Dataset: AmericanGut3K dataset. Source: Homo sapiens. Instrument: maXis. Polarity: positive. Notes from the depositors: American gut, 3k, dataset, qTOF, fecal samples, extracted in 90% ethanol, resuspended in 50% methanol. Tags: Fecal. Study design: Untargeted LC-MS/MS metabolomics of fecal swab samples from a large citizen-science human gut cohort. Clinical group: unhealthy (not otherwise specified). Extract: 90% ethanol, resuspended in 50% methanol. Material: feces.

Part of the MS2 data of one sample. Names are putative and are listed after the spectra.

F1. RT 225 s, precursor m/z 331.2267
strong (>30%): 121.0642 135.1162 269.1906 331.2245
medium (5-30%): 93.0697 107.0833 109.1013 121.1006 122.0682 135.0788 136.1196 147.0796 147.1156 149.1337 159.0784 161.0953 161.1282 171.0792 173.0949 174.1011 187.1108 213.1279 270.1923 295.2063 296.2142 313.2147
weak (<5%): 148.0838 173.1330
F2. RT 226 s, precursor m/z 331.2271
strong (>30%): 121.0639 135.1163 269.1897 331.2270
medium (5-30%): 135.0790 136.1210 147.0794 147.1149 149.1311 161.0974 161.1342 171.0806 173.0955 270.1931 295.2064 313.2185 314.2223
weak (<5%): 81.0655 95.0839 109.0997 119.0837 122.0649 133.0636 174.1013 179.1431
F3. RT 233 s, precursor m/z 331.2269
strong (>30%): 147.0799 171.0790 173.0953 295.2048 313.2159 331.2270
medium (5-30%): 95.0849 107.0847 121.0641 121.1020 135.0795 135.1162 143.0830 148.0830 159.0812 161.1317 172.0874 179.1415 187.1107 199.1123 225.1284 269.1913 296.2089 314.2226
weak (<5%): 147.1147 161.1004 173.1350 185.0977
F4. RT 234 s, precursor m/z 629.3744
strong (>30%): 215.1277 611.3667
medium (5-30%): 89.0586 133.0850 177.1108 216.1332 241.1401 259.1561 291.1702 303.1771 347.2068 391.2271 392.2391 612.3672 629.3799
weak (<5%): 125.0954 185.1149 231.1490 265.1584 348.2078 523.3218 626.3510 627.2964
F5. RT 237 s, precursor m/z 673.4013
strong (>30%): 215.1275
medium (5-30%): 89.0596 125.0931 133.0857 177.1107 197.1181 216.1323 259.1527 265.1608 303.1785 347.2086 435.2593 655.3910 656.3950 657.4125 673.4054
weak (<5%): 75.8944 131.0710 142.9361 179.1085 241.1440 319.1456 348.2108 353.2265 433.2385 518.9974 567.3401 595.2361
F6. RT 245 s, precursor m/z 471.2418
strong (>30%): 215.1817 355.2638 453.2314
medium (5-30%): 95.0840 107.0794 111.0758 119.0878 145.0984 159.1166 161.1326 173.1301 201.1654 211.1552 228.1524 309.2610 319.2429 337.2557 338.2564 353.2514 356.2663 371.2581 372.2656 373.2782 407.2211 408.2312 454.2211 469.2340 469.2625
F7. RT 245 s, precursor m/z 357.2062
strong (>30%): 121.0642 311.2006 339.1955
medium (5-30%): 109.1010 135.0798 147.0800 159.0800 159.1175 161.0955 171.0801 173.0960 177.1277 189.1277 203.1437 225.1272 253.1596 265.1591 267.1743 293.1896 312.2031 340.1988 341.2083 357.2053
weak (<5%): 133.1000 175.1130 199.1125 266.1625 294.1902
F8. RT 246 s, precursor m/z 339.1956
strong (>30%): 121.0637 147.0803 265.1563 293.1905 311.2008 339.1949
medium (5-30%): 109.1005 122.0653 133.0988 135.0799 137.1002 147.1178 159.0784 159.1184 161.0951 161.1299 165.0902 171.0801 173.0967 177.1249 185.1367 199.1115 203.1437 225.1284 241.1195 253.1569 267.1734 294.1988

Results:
F1 (331.2267): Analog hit: Boldenone | CC12C=CC(=O)C=C1CCC1C2CCC2(C)C(O)CCC12 | [M+H]+ | delta +44.0262 | +C2H4O. (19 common, 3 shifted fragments) Formula C21H30O3, [M+H]+. The link is tentative.
Fragment ions: 313.2147 = C21H29O2+ (loss of H2O); 295.2063 = C21H27O+ (loss of 2 H2O); 269.1906 = C19H25O+ (loss of C2H6O2); 213.1279 = C15H17O+ (loss of C6H14O2); 187.1108 = C13H15O+ (loss of C8H16O2); 173.0949 = C12H13O+ (loss of C9H18O2); 171.0792 = C12H11O+ (loss of C9H20O2); 161.0953 = C11H13O+ (loss of C10H18O2); 147.1156 = C11H15+ (loss of C10H16O3); 147.0796 = C10H11O+ (loss of C11H20O2); 135.1162 = C10H15+ (loss of C11H16O3); 121.1006 = C9H13+; 121.0642 = C8H9O+; 109.1013 = C8H13+; 93.0697 = C7H9+
F2 (331.2271): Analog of boldenone propionate (CCC(=O)OC1CCC2C3CCC4=CC(=O)C=CC4(C)C3CCC12C); mass difference -12.0000, -C. 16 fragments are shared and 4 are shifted. That gives C21H30O3 ([M+H]+). The scaffold is a hypothesis.
Fragment ions: 331.2270 = precursor; 269.1897 = C19H25O+ (loss of C2H6O2); 179.1431 = C12H19O+ (loss of C9H12O2); 173.0955 = C12H13O+ (loss of C9H18O2); 149.1311 = C11H17+ (loss of C10H14O3); 147.0794 = C10H11O+ (loss of C11H20O2); 135.1163 = C10H15+ (loss of C11H16O3); 133.0636 = C9H9O+ (loss of C12H22O2); 121.0639 = C8H9O+
F3 (331.2269): Ion C21H31O3+, likely [M+H]+ of C21H30O3; structure open.
Structure candidates for C21H30O3 [M+H]+, most likely first: 0.19 CC12C=CC(=O)C=C1CCC1C2C(O)CC2(C)C(CCO)CCC12; 0.07 CC12C=CC(=O)C=C1CC(O)C1C2CCC2(C)C(CCO)CCC12; 0.05 COc1ccc2c(c1)CCC1C2C(O)CC2(C)C(C(C)O)CCC12; 0.69 not listed
Fragment ions: 331.2270 = precursor; 314.2226 = C21H30O2+•; 313.2159 = C21H29O2+ (loss of H2O); 295.2048 = C21H27O+ (loss of 2 H2O); 199.1123 = C14H15O+ (loss of C7H16O2); 187.1107 = C13H15O+ (loss of C8H16O2); 179.1415 = C12H19O+ (loss of C9H12O2); 173.0953 = C12H13O+ (loss of C9H18O2); 171.0790 = C12H11O+ (loss of C9H20O2); 161.1317 = C12H17+ (loss of C9H14O3); 147.0799 = C10H11O+ (loss of C11H20O2); 135.1162 = C10H15+ (loss of C11H16O3); 135.0795 = C9H11O+ (loss of C12H20O2); 121.0641 = C8H9O+; 107.0847 = C8H11+; 95.0849 = C7H11+
F4 (629.3744): Ion C29H57O14+, likely [M+H]+ of C29H56O14; structure open. (p = 0.96).
Structure candidates for C29H56O14 [M+H]+, most likely first: 0.20 O=C(O)CCCCCCCC(=O)OCCOCCOCCOCCOCCOCCOCCOCCOCCOCCO (in silico); 0.80 not listed
Fragment ions: 629.3799 = precursor; 347.2068 = C17H31O7+; 215.1277 = C11H19O4+; 177.1108 = C8H17O4+; 133.0850 = C6H13O3+; 89.0586 = C4H9O2+
F5 (673.4013): Ion C31H61O15+, likely [M+H]+ of C31H60O15; structure open.
Structure candidates for C31H60O15 [M+H]+, most likely first: 0.22 O=C(O)CCCCCCCC(=O)OCCOCCOCCOCCOCCOCCOCCOCCOCCOCCOCCO (in silico); 0.78 not listed
Fragment ions: 673.4054 = precursor; 655.3910 = C31H59O14+ (loss of H2O); 435.2593 = C21H39O9+; 353.2265 = C27H29+; 319.1456 = C25H19+; 303.1785 = C15H27O6+; 259.1527 = C13H23O5+; 215.1275 = C11H19O4+; 177.1107 = C8H17O4+; 133.0857 = C6H13O3+; 89.0596 = C4H9O2+
F6 (471.2418): The ion is C24H39O7S+. Class: Steroids and steroid derivatives.
Fragment ions: 453.2314 = C24H37O6S+ (loss of H2O); 408.2312 = C23H36O4S+•; 372.2656 = C24H36O3+•; 355.2638 = C21H39O2S+ (loss of C3O5); 319.2429 = C21H35S+ (loss of C3H4O7); 309.2610 = C20H37S+ (loss of C4H2O7); 215.1817 = C13H27S+; 201.1654 = C12H25S+; 161.1326 = C12H17+; 159.1166 = C12H15+; 119.0878 = C6H15S+
F7 (357.2062): The ion is C22H29O4+.
Fragment ions: 357.2053 = precursor; 339.1955 = C22H27O3+ (loss of H2O); 311.2006 = C21H27O2+ (loss of CH2O2); 293.1896 = C21H25O+ (loss of CH2O2 + H2O); 267.1743 = C19H23O+ (loss of C3H6O3); 265.1591 = C19H21O+ (loss of C3H8O3); 253.1596 = C18H21O+ (loss of C4H8O3); 225.1272 = C16H17O+ (loss of C6H12O3); 203.1437 = C14H19O+ (loss of C8H10O3); 189.1277 = C13H17O+ (loss of C9H12O3); 177.1277 = C12H17O+ (loss of C10H12O3); 173.0960 = C12H13O+ (loss of C10H16O3); 171.0801 = C12H11O+ (loss of C10H18O3); 161.0955 = C11H13O+ (loss of C11H16O3); 159.0800 = C11H11O+ (loss of C11H18O3); 147.0800 = C10H11O+; 135.0798 = C9H11O+; 121.0642 = C8H9O+; 109.1010 = C8H13+
F8 (339.1956): The ion is C22H27O3+.
Fragment ions: 339.1949 = precursor; 311.2008 = C21H27O2+ (loss of CO); 293.1905 = C21H25O+ (loss of CH2O2); 267.1734 = C19H23O+ (loss of C3H4O2); 265.1563 = C19H21O+ (loss of C3H6O2); 253.1569 = C18H21O+ (loss of C4H6O2); 203.1437 = C14H19O+ (loss of C8H8O2); 199.1115 = C14H15O+ (loss of C8H12O2); 173.0967 = C12H13O+ (loss of C10H14O2); 171.0801 = C12H11O+ (loss of C10H16O2); 165.0902 = C10H13O2+ (loss of C12H14O); 161.0951 = C11H13O+ (loss of C11H14O2); 147.0803 = C10H11O+ (loss of C12H16O2); 135.0799 = C9H11O+; 121.0637 = C8H9O+; 109.1005 = C8H13+
